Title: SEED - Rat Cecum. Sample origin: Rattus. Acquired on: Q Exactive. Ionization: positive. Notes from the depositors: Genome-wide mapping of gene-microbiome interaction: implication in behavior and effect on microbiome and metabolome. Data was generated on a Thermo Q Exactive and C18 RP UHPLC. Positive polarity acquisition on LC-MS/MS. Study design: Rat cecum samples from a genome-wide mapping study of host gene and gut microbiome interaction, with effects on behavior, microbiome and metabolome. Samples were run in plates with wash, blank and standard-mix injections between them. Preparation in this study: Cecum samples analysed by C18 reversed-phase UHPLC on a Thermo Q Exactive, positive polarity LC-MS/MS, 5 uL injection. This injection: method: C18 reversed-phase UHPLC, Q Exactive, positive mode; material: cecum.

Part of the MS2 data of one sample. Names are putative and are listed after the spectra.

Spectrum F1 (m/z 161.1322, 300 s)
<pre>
79.0542[103] [C6H7+ (C6H10 lost)]
81.0701[138] [C6H9+ (C6H8 lost)]
91.0541[216] [C7H7+ (C5H10 lost)]
93.0698[118] [C7H9+ (C5H8 lost)]
95.0854[59] [C7H11+ (C5H6 lost)]
105.0697[567] [C8H9+ (C4H8 lost)]
119.0854[563] [C9H11+ (C3H6 lost)]
119.9571[92]
133.1008[280] [C10H13+ (C2H4 lost)]
161.1324[1000] [C12H17+ (precursor)]
</pre>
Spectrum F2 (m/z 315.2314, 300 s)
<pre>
77.8999[51]
85.0649[145] [C5H9O+]
97.1345[55]
125.8373[60]
171.1165[55] [C13H15+]
223.1455[65]
293.3661[65]
297.2210[239] [C21H29O+ (H2O lost)]
315.2325[1000] [C21H31O2+ (precursor)]
</pre>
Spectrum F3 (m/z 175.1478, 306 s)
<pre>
81.0699[224] [C6H9+ (C7H10 lost)]
91.0541[109] [C7H7+ (C6H12 lost)]
93.0698[247] [C7H9+ (C6H10 lost)]
95.0854[158] [C7H11+ (C6H8 lost)]
105.0698[196] [C8H9+ (C5H10 lost)]
107.0854[141] [C8H11+ (C5H8 lost)]
119.0854[390] [C9H11+ (C4H8 lost)]
133.1010[330] [C10H13+ (C3H6 lost)]
147.1166[211] [C11H15+ (C2H4 lost)]
175.1479[1000] [C13H19+ (precursor)]
</pre>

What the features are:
F1 (161.1322): The ion is C12H17+. Confidence 0.99.
F2 (315.2314): The ion is C21H31O2+. Confidence 0.97.
Ranked candidates for C21H30O2 [M+H]+: Progesterone, CC(=O)C1CCC2C3CC=C4CC(=O)CCC4(C)C3CCC12C (16%); CC(=O)C1CCC2C3CCC4(C)CC(=O)CCC4=C3CCC12C (11%); 5beta-pregn-11-ene-3,20-dione, CC(=O)C1CCC2C3CCC4CC(=O)CCC4(C)C3C=CC12C (5%); something else (68%)
F3 (175.1478): The ion is C13H19+.
